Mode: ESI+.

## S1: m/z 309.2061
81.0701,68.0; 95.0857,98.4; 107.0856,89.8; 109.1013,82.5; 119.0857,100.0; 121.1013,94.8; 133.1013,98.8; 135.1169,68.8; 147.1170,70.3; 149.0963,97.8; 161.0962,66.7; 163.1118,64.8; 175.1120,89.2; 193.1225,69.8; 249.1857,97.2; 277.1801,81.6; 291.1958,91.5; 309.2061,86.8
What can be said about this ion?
The ion is C18H29O4+. Confidence 0.99. Eluted at 9.9 min.
Peak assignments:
- m/z 81.0701 C6H9+
- m/z 95.0857 C7H11+
- m/z 107.0856 C8H11+
- m/z 109.1013 C8H13+
- m/z 119.0857 C9H11+
- m/z 121.1013 C9H13+
- m/z 133.1013 C10H13+
- m/z 135.1169 C10H15+
- m/z 147.1170 C11H15+
- m/z 149.0963 C10H13O+
- m/z 161.0962 C11H13O+
- m/z 163.1118 C11H15O+
- m/z 175.1120 C12H15O+
- m/z 193.1225 C12H17O2+
- m/z 249.1857 C16H25O2+
- m/z 277.1801 C17H25O3+
- m/z 291.1958 C18H27O3+
- m/z 309.2061 precursor

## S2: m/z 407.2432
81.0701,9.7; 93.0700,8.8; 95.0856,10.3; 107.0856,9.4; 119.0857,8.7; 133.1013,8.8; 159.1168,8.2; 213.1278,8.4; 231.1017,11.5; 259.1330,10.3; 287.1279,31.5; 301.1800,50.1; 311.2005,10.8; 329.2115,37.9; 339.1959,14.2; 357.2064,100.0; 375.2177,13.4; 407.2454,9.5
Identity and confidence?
C23H35O6+; most likely C23H34O6 as [M+H]+. No structure assigned. Confidence 0.90. Eluted at 10.0 min.
Peak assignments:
- m/z 81.0701 C6H9+
- m/z 93.0700 C7H9+
- m/z 95.0856 C7H11+
- m/z 107.0856 C8H11+
- m/z 119.0857 C9H11+
- m/z 133.1013 C10H13+
- m/z 159.1168 C12H15+
- m/z 213.1278 C15H17O+
- m/z 231.1017 C14H15O3+
- m/z 259.1330 C16H19O3+
- m/z 301.1800 C19H25O3+
- m/z 311.2005 C21H27O2+
- m/z 329.2115 C21H29O3+
- m/z 339.1959 C22H27O3+
- m/z 357.2064 C22H29O4+
- m/z 375.2177 C22H31O5+
- m/z 407.2454 precursor

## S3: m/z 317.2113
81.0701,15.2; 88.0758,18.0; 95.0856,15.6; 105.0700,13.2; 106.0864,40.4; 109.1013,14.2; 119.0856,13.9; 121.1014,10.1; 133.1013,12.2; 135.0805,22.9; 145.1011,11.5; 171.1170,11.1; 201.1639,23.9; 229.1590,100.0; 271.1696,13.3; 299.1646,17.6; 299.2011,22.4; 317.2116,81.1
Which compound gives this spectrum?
The ion is C20H29O3+. Confidence 1.00. Eluted at 9.6 min.
Peak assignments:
- m/z 81.0701 C6H9+
- m/z 95.0856 C7H11+
- m/z 105.0700 C8H9+
- m/z 109.1013 C8H13+
- m/z 119.0856 C9H11+
- m/z 121.1014 C9H13+
- m/z 133.1013 C10H13+
- m/z 135.0805 C9H11O+
- m/z 145.1011 C11H13+
- m/z 171.1170 C13H15+
- m/z 201.1639 C15H21+
- m/z 229.1590 C16H21O+
- m/z 271.1696 C18H23O2+
- m/z 299.2011 C20H27O2+
- m/z 317.2116 precursor

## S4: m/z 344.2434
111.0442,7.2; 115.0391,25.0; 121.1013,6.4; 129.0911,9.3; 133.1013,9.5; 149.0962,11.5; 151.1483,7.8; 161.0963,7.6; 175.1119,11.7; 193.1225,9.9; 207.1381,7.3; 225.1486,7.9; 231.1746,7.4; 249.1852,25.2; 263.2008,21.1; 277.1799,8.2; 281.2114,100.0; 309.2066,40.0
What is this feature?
The ion is C18H34NO5+. Confidence 1.00. Eluted at 9.8 min.
Peak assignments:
- m/z 111.0442 C6H7O2+
- m/z 115.0391 C5H7O3+
- m/z 121.1013 C9H13+
- m/z 129.0911 C7H13O2+
- m/z 133.1013 C10H13+
- m/z 149.0962 C10H13O+
- m/z 151.1483 C11H19+
- m/z 161.0963 C11H13O+
- m/z 175.1119 C12H15O+
- m/z 225.1486 C13H21O3+
- m/z 231.1746 C16H23O+
- m/z 249.1852 C16H25O2+
- m/z 263.2008 C17H27O2+
- m/z 277.1799 C17H25O3+
- m/z 281.2114 C17H29O3+
- m/z 309.2066 C18H29O4+

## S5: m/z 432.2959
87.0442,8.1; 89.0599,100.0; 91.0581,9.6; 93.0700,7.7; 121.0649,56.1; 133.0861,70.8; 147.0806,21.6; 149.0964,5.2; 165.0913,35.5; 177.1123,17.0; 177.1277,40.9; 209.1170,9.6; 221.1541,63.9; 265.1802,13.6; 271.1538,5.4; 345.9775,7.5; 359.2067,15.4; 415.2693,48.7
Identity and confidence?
C22H42NO7+; most likely C22H38O7 as [M+NH4]+. No structure assigned. Confidence 1.00. Eluted at 9.4 min.
Peak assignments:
- m/z 87.0442 C4H7O2+
- m/z 89.0599 C4H9O2+
- m/z 93.0700 C7H9+
- m/z 121.0649 C8H9O+
- m/z 133.0861 C6H13O3+
- m/z 147.0806 C10H11O+
- m/z 149.0964 C10H13O+
- m/z 165.0913 C10H13O2+
- m/z 177.1123 C8H17O4+
- m/z 177.1277 C12H17O+
- m/z 209.1170 C12H17O3+
- m/z 221.1541 C14H21O2+
- m/z 271.1538 C14H23O5+
- m/z 359.2067 C18H31O7+
- m/z 415.2693 C22H39O7+
Candidates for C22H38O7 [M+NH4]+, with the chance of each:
- CC(C)(C)c1ccc(OCCOCCOCCOCCOCCOCCO)cc1 (in silico) (0.13)
- something else (0.87)

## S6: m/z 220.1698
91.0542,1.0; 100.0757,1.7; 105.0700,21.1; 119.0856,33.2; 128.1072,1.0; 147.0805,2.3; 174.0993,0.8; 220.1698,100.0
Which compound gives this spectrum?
The ion is C14H22NO+. Confidence 1.00. Eluted at 9.3 min.
Peak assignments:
- m/z 100.0757 C5H10NO+
- m/z 105.0700 C8H9+
- m/z 119.0856 C9H11+
- m/z 147.0805 C10H11O+
- m/z 220.1698 precursor

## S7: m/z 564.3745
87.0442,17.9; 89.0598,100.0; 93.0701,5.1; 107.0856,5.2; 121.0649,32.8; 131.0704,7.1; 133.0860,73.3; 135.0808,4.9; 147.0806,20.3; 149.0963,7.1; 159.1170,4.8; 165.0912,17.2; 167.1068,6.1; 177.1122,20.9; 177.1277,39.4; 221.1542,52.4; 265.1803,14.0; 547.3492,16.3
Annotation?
C28H54NO10+; most likely C28H50O10 as [M+NH4]+. No structure assigned. Class: Benzene and substituted derivatives. Confidence 0.97. Eluted at 9.4 min.
Peak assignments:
- m/z 87.0442 C4H7O2+
- m/z 89.0598 C4H9O2+
- m/z 93.0701 C7H9+
- m/z 107.0856 C8H11+
- m/z 121.0649 C8H9O+
- m/z 131.0704 C6H11O3+
- m/z 133.0860 C6H13O3+
- m/z 135.0808 C9H11O+
- m/z 147.0806 C10H11O+
- m/z 149.0963 C10H13O+
- m/z 159.1170 C12H15+
- m/z 165.0912 C10H13O2+
- m/z 167.1068 C10H15O2+
- m/z 177.1122 C8H17O4+
- m/z 177.1277 C12H17O+
- m/z 221.1542 C14H21O2+
- m/z 265.1803 C16H25O3+
- m/z 547.3492 C28H51O10+
Candidates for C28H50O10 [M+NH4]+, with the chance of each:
- CC(C)(C)c1ccc(OCCOCCOCCOCCOCCOCCOCCOCCOCCO)cc1 (in silico) (0.14)
- something else (0.86)

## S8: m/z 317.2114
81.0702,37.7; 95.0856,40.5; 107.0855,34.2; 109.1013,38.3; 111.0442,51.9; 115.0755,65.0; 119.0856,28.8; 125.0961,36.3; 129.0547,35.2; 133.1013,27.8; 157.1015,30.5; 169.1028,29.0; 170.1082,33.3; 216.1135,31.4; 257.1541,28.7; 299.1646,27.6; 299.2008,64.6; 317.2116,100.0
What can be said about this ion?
The ion is C20H29O3+. Confidence 1.00. Eluted at 10.0 min.
Peak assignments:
- m/z 81.0702 C6H9+
- m/z 95.0856 C7H11+
- m/z 107.0855 C8H11+
- m/z 109.1013 C8H13+
- m/z 111.0442 C6H7O2+
- m/z 115.0755 C6H11O2+
- m/z 119.0856 C9H11+
- m/z 125.0961 C8H13O+
- m/z 129.0547 C6H9O3+
- m/z 133.1013 C10H13+
- m/z 157.1015 C12H13+
- m/z 170.1082 C13H14+•
- m/z 257.1541 C17H21O2+
- m/z 299.2008 C20H27O2+
- m/z 317.2116 precursor

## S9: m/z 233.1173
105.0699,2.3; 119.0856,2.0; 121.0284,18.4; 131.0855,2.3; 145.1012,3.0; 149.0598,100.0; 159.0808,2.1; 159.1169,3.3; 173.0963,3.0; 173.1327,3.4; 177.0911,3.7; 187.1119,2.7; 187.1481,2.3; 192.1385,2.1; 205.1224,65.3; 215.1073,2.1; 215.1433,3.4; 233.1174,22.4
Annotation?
The ion is C14H17O3+. Class: Organooxygen compounds. Confidence 1.00. Eluted at 9.7 min.
Peak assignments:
- m/z 121.0284 C7H5O2+
- m/z 149.0598 C9H9O2+
- m/z 205.1224 C13H17O2+
- m/z 233.1174 precursor

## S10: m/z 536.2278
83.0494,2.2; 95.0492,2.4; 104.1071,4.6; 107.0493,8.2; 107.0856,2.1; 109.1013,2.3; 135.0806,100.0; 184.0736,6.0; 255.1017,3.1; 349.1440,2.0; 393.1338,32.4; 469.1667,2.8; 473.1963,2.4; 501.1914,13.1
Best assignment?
C30H34NO8+; most likely C30H30O8 as [M+NH4]+. No structure assigned. Class: Benzene and substituted derivatives. Confidence 0.96. Eluted at 10.1 min.
Peak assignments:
- m/z 107.0493 C7H7O+
- m/z 135.0806 C9H11O+
- m/z 393.1338 C23H21O6+
- m/z 501.1914 C30H29O7+

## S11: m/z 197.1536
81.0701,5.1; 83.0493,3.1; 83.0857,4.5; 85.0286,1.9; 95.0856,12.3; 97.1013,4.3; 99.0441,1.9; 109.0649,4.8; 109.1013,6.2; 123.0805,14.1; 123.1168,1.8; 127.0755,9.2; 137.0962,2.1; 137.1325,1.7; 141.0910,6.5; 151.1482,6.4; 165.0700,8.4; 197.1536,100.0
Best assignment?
The ion is C12H21O2+. Confidence 1.00. Eluted at 9.7 min.
Peak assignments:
- m/z 81.0701 C6H9+
- m/z 83.0493 C5H7O+
- m/z 83.0857 C6H11+
- m/z 85.0286 C4H5O2+
- m/z 95.0856 C7H11+
- m/z 97.1013 C7H13+
- m/z 99.0441 C5H7O2+
- m/z 109.0649 C7H9O+
- m/z 109.1013 C8H13+
- m/z 123.0805 C8H11O+
- m/z 123.1168 C9H15+
- m/z 127.0755 C7H11O2+
- m/z 137.0962 C9H13O+
- m/z 137.1325 C10H17+
- m/z 141.0910 C8H13O2+
- m/z 151.1482 C11H19+
- m/z 197.1536 precursor

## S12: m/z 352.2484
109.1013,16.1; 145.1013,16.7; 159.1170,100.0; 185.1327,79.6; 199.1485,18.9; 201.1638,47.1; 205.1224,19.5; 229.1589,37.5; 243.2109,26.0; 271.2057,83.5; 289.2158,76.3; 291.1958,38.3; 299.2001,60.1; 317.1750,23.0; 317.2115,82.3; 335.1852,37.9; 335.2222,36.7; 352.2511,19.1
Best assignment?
C20H34NO4+; most likely C20H30O4 as [M+NH4]+. No structure assigned. Confidence 0.99. Eluted at 9.5 min.
Peak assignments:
- m/z 109.1013 C8H13+
- m/z 145.1013 C11H13+
- m/z 159.1170 C12H15+
- m/z 185.1327 C14H17+
- m/z 201.1638 C15H21+
- m/z 205.1224 C13H17O2+
- m/z 243.2109 C18H27+
- m/z 271.2057 C19H27O+
- m/z 289.2158 C19H29O2+
- m/z 291.1958 C18H27O3+
- m/z 299.2001 C20H27O2+
- m/z 317.2115 C20H29O3+
- m/z 335.2222 C20H31O4+
- m/z 352.2511 precursor

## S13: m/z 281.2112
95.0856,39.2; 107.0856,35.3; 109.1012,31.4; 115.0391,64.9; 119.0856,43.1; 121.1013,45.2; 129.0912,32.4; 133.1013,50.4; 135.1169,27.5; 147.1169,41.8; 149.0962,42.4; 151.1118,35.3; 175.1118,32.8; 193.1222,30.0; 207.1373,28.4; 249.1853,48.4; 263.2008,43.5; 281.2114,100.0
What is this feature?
The ion is C17H29O3+. Confidence 1.00. Eluted at 9.8 min.
Peak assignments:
- m/z 95.0856 C7H11+
- m/z 107.0856 C8H11+
- m/z 109.1012 C8H13+
- m/z 115.0391 C5H7O3+
- m/z 119.0856 C9H11+
- m/z 121.1013 C9H13+
- m/z 129.0912 C7H13O2+
- m/z 133.1013 C10H13+
- m/z 135.1169 C10H15+
- m/z 147.1169 C11H15+
- m/z 149.0962 C10H13O+
- m/z 151.1118 C10H15O+
- m/z 193.1222 C12H17O2+
- m/z 207.1373 C13H19O2+
- m/z 249.1853 C16H25O2+
- m/z 263.2008 C17H27O2+
- m/z 281.2114 precursor

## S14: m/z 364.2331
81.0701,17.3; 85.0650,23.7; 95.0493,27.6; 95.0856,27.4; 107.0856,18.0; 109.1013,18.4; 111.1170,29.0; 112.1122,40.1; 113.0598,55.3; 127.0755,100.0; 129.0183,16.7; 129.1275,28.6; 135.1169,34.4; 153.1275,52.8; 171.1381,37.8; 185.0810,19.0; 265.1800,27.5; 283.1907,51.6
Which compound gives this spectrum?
The ion is C17H34NO7+. Confidence 0.99. Eluted at 9.8 min.
Peak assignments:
- m/z 81.0701 C6H9+
- m/z 85.0650 C5H9O+
- m/z 95.0493 C6H7O+
- m/z 95.0856 C7H11+
- m/z 107.0856 C8H11+
- m/z 109.1013 C8H13+
- m/z 111.1170 C8H15+
- m/z 113.0598 C6H9O2+
- m/z 127.0755 C7H11O2+
- m/z 129.0183 C5H5O4+
- m/z 129.1275 C8H17O+
- m/z 135.1169 C10H15+
- m/z 153.1275 C10H17O+
- m/z 171.1381 C10H19O2+
- m/z 185.0810 C9H13O4+
- m/z 265.1800 C16H25O3+
- m/z 283.1907 C16H27O4+

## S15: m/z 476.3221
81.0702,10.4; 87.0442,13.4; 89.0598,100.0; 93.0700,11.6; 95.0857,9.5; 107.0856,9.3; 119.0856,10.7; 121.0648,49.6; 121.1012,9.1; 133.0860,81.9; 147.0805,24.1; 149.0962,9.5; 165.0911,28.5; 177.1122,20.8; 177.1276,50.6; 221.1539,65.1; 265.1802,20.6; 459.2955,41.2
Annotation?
C24H46NO8+; most likely C24H42O8 as [M+NH4]+. No structure assigned. Confidence 0.97. Eluted at 9.4 min.
Peak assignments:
- m/z 81.0702 C6H9+
- m/z 87.0442 C4H7O2+
- m/z 89.0598 C4H9O2+
- m/z 93.0700 C7H9+
- m/z 95.0857 C7H11+
- m/z 107.0856 C8H11+
- m/z 119.0856 C9H11+
- m/z 121.0648 C8H9O+
- m/z 121.1012 C9H13+
- m/z 133.0860 C6H13O3+
- m/z 147.0805 C10H11O+
- m/z 149.0962 C10H13O+
- m/z 165.0911 C10H13O2+
- m/z 177.1122 C8H17O4+
- m/z 177.1276 C12H17O+
- m/z 221.1539 C14H21O2+
- m/z 459.2955 C24H43O8+
Candidates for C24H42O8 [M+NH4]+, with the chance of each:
- CC(C)(C)c1ccc(OCCOCCOCCOCCOCCOCCOCCO)cc1 (in silico) (0.12)
- CCC(C)c1ccc(OCCOCCOCCOCCOCCOCCOCCO)cc1 (in silico) (0.03)
- something else (0.85)

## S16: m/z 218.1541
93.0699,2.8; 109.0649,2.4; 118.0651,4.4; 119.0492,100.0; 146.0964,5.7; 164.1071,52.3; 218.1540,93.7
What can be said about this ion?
C14H20NO+; most likely C14H19NO as [M+H]+. No structure assigned. Class: Benzene and substituted derivatives. Confidence 0.98. Eluted at 9.5 min.
Peak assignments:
- m/z 118.0651 C8H8N+
- m/z 119.0492 C8H7O+
- m/z 146.0964 C10H12N+
- m/z 164.1071 C10H14NO+
- m/z 218.1540 precursor

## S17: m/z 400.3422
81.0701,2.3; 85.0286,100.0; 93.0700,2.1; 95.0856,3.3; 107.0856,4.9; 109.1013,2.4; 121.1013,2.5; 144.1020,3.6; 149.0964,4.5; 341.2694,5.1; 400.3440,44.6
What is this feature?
[M+H]+ of CAR 16:0, C23H45NO4 (rule-based lipid annotation). Branching and the place of the chain on the backbone are not determined. Eluted at 10.1 min.
Peak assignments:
- m/z 85.0286 C4H5O2+
- m/z 107.0856 C8H11+
- m/z 149.0964 C10H13O+
- m/z 341.2694 C20H37O4+
- m/z 400.3440 precursor

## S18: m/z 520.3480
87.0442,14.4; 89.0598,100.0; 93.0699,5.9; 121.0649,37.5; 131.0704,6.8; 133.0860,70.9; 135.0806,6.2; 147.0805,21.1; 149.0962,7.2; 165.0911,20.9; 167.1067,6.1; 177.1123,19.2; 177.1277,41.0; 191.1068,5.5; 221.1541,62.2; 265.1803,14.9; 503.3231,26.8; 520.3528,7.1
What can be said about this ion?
C26H50NO9+; most likely C26H46O9 as [M+NH4]+. No structure assigned. Confidence 0.99. Eluted at 9.4 min.
Peak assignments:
- m/z 87.0442 C4H7O2+
- m/z 89.0598 C4H9O2+
- m/z 93.0699 C7H9+
- m/z 121.0649 C8H9O+
- m/z 131.0704 C6H11O3+
- m/z 133.0860 C6H13O3+
- m/z 135.0806 C9H11O+
- m/z 147.0805 C10H11O+
- m/z 149.0962 C10H13O+
- m/z 165.0911 C10H13O2+
- m/z 167.1067 C10H15O2+
- m/z 177.1123 C8H17O4+
- m/z 177.1277 C12H17O+
- m/z 191.1068 C12H15O2+
- m/z 221.1541 C14H21O2+
- m/z 265.1803 C16H25O3+
- m/z 503.3231 C26H47O9+
- m/z 520.3528 precursor

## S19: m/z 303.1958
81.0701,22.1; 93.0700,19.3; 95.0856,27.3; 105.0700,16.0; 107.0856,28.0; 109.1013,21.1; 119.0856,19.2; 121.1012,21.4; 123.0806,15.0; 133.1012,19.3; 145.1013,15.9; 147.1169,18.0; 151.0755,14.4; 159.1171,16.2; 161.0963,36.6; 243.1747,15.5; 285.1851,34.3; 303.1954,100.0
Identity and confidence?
The ion is C19H27O3+. Confidence 1.00. Eluted at 10.0 min.
Peak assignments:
- m/z 81.0701 C6H9+
- m/z 93.0700 C7H9+
- m/z 95.0856 C7H11+
- m/z 105.0700 C8H9+
- m/z 107.0856 C8H11+
- m/z 109.1013 C8H13+
- m/z 119.0856 C9H11+
- m/z 121.1012 C9H13+
- m/z 123.0806 C8H11O+
- m/z 133.1012 C10H13+
- m/z 145.1013 C11H13+
- m/z 147.1169 C11H15+
- m/z 151.0755 C9H11O2+
- m/z 159.1171 C12H15+
- m/z 161.0963 C11H13O+
- m/z 243.1747 C17H23O+
- m/z 285.1851 C19H25O2+
- m/z 303.1954 precursor

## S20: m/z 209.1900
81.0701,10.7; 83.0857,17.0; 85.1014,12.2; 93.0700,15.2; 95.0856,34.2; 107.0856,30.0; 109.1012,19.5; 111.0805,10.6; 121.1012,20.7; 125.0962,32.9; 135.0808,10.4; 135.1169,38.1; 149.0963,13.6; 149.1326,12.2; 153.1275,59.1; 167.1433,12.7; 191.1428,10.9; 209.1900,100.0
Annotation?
The ion is C14H25O+. Confidence 1.00. Eluted at 9.6 min.
Peak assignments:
- m/z 81.0701 C6H9+
- m/z 83.0857 C6H11+
- m/z 85.1014 C6H13+
- m/z 93.0700 C7H9+
- m/z 95.0856 C7H11+
- m/z 107.0856 C8H11+
- m/z 109.1012 C8H13+
- m/z 111.0805 C7H11O+
- m/z 121.1012 C9H13+
- m/z 125.0962 C8H13O+
- m/z 135.1169 C10H15+
- m/z 149.1326 C11H17+
- m/z 153.1275 C10H17O+
- m/z 167.1433 C11H19O+
- m/z 209.1900 precursor

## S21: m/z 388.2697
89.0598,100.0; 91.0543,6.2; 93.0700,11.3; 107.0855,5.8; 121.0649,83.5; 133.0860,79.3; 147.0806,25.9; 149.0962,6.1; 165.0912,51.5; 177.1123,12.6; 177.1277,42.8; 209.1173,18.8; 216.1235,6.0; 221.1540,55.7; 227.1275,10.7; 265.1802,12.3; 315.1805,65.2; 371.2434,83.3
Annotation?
C20H38NO6+; most likely C20H34O6 as [M+NH4]+. No structure assigned. Confidence 1.00. Eluted at 9.4 min.
Peak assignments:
- m/z 89.0598 C4H9O2+
- m/z 91.0543 C7H7+
- m/z 93.0700 C7H9+
- m/z 107.0855 C8H11+
- m/z 121.0649 C8H9O+
- m/z 133.0860 C6H13O3+
- m/z 147.0806 C10H11O+
- m/z 149.0962 C10H13O+
- m/z 165.0912 C10H13O2+
- m/z 177.1123 C8H17O4+
- m/z 177.1277 C12H17O+
- m/z 209.1173 C12H17O3+
- m/z 216.1235 C10H18NO4+
- m/z 227.1275 C12H19O4+
- m/z 315.1805 C16H27O6+
- m/z 371.2434 C20H35O6+
Candidates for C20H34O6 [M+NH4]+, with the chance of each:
- CC(C)(C)c1ccc(OCCOCCOCCOCCOCCO)cc1 (in silico) (0.16)
- something else (0.84)

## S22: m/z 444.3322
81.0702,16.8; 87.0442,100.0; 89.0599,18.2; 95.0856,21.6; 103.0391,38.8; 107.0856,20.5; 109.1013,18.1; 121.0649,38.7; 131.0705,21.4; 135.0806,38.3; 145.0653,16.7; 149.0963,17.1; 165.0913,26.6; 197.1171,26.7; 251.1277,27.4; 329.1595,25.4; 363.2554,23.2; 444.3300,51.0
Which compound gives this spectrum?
Ion formula probably C24H46NO6+. Confidence 0.83. Eluted at 10.2 min.
Peak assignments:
- m/z 81.0702 C6H9+
- m/z 87.0442 C4H7O2+
- m/z 95.0856 C7H11+
- m/z 103.0391 C4H7O3+
- m/z 107.0856 C8H11+
- m/z 109.1013 C8H13+
- m/z 121.0649 C8H9O+
- m/z 131.0705 C6H11O3+
- m/z 135.0806 C9H11O+
- m/z 145.0653 C10H9O+
- m/z 149.0963 C10H13O+
- m/z 165.0913 C10H13O2+
- m/z 197.1171 C11H17O3+
- m/z 444.3300 precursor

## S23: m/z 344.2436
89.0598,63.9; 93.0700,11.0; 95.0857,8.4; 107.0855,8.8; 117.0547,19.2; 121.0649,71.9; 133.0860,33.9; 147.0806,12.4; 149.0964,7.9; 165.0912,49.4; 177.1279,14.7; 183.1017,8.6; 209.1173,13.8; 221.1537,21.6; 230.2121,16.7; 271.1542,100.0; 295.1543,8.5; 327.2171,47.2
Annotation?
The ion is C18H34NO5+. Confidence 1.00. Eluted at 9.4 min.
Peak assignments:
- m/z 93.0700 C7H9+
- m/z 95.0857 C7H11+
- m/z 107.0855 C8H11+
- m/z 117.0547 C5H9O3+
- m/z 121.0649 C8H9O+
- m/z 147.0806 C10H11O+
- m/z 149.0964 C10H13O+
- m/z 165.0912 C10H13O2+
- m/z 177.1279 C12H17O+
- m/z 183.1017 C10H15O3+
- m/z 230.2121 C13H28NO2+
- m/z 271.1542 C14H23O5+
- m/z 327.2171 C18H31O5+

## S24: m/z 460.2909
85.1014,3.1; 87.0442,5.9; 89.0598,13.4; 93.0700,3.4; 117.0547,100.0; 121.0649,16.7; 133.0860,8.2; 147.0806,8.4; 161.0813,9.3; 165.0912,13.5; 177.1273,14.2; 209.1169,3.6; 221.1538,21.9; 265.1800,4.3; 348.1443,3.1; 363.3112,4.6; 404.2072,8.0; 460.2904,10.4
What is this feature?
C23H42NO8+; most likely C23H38O8 as [M+NH4]+. No structure assigned. Class: Benzene and substituted derivatives. Confidence 0.98. Eluted at 10.0 min.
Peak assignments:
- m/z 87.0442 C4H7O2+
- m/z 89.0598 C4H9O2+
- m/z 117.0547 C5H9O3+
- m/z 121.0649 C8H9O+
- m/z 133.0860 C6H13O3+
- m/z 147.0806 C10H11O+
- m/z 161.0813 C7H13O4+
- m/z 165.0912 C10H13O2+
- m/z 177.1273 C12H17O+
- m/z 221.1538 C14H21O2+
- m/z 265.1800 C16H25O3+
- m/z 460.2904 precursor

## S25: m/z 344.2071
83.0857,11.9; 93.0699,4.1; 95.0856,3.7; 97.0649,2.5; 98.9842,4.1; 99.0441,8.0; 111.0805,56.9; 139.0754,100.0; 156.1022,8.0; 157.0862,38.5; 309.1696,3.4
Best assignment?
C17H30NO6+; most likely C17H26O6 as [M+NH4]+. No structure assigned. Confidence 0.94. Eluted at 9.5 min.
Peak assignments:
- m/z 83.0857 C6H11+
- m/z 93.0699 C7H9+
- m/z 99.0441 C5H7O2+
- m/z 111.0805 C7H11O+
- m/z 139.0754 C8H11O2+
- m/z 156.1022 C8H14NO2+
- m/z 157.0862 C8H13O3+

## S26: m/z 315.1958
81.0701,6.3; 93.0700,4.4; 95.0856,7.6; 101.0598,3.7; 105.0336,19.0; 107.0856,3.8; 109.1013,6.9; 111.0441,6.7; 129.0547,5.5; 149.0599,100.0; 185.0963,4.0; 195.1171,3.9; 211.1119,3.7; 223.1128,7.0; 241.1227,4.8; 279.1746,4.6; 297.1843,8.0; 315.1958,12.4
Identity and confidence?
The ion is C20H27O3+. Confidence 1.00. Eluted at 10.0 min.
Peak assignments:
- m/z 81.0701 C6H9+
- m/z 93.0700 C7H9+
- m/z 95.0856 C7H11+
- m/z 105.0336 C7H5O+
- m/z 109.1013 C8H13+
- m/z 111.0441 C6H7O2+
- m/z 129.0547 C6H9O3+
- m/z 149.0599 C9H9O2+
- m/z 185.0963 C13H13O+
- m/z 241.1227 C16H17O2+
- m/z 279.1746 C20H23O+
- m/z 297.1843 C20H25O2+
- m/z 315.1958 precursor

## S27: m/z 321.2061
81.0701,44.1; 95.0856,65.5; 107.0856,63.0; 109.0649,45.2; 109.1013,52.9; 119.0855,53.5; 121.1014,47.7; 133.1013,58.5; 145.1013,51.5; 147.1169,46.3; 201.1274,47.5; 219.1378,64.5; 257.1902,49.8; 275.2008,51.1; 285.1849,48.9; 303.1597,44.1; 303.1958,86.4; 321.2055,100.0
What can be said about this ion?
The ion is C19H29O4+. Confidence 1.00. Eluted at 9.3 min.
Peak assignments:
- m/z 81.0701 C6H9+
- m/z 95.0856 C7H11+
- m/z 107.0856 C8H11+
- m/z 109.0649 C7H9O+
- m/z 109.1013 C8H13+
- m/z 119.0855 C9H11+
- m/z 121.1014 C9H13+
- m/z 133.1013 C10H13+
- m/z 145.1013 C11H13+
- m/z 147.1169 C11H15+
- m/z 201.1274 C14H17O+
- m/z 219.1378 C14H19O2+
- m/z 257.1902 C18H25O+
- m/z 275.2008 C18H27O2+
- m/z 285.1849 C19H25O2+
- m/z 303.1958 C19H27O3+
- m/z 321.2055 precursor

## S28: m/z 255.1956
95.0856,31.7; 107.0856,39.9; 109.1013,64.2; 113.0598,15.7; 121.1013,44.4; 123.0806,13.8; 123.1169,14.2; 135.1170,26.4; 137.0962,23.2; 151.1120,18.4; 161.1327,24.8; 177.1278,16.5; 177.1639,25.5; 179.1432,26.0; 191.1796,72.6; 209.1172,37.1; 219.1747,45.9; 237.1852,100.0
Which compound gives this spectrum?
The ion is C15H27O3+. Confidence 1.00. Eluted at 9.4 min.
Peak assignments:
- m/z 95.0856 C7H11+
- m/z 107.0856 C8H11+
- m/z 109.1013 C8H13+
- m/z 113.0598 C6H9O2+
- m/z 121.1013 C9H13+
- m/z 123.0806 C8H11O+
- m/z 123.1169 C9H15+
- m/z 135.1170 C10H15+
- m/z 137.0962 C9H13O+
- m/z 151.1120 C10H15O+
- m/z 161.1327 C12H17+
- m/z 177.1278 C12H17O+
- m/z 177.1639 C13H21+
- m/z 179.1432 C12H19O+
- m/z 191.1796 C14H23+
- m/z 219.1747 C15H23O+
- m/z 237.1852 C15H25O2+

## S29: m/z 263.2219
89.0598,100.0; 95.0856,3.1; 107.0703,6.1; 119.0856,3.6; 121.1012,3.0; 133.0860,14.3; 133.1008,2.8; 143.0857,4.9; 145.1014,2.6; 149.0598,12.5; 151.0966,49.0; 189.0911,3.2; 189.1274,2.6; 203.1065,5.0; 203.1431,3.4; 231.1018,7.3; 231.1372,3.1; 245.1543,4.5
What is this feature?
C14H31O4+; most likely C14H30O4 as [M+H]+. No structure assigned. Class: Organooxygen compounds. Confidence 0.96. Eluted at 9.6 min.
Peak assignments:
- m/z 107.0703 C4H11O3+
- m/z 151.0966 C6H15O4+
Candidates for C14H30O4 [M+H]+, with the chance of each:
- 2-[2-(2-octoxyethoxy)ethoxy]ethanol, CCCCCCCCOCCOCCOCCO (0.14)
- something else (0.86)

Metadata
Source given for the study: environmental samples
Acquired on: Q Exactive
Study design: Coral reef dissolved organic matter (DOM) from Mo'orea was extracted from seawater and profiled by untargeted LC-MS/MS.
Setting: coral reef, Mo'orea
Method: Q Exactive LC-MS/MS, PPL extract
Material: seawater DOM (PPL extract)
Data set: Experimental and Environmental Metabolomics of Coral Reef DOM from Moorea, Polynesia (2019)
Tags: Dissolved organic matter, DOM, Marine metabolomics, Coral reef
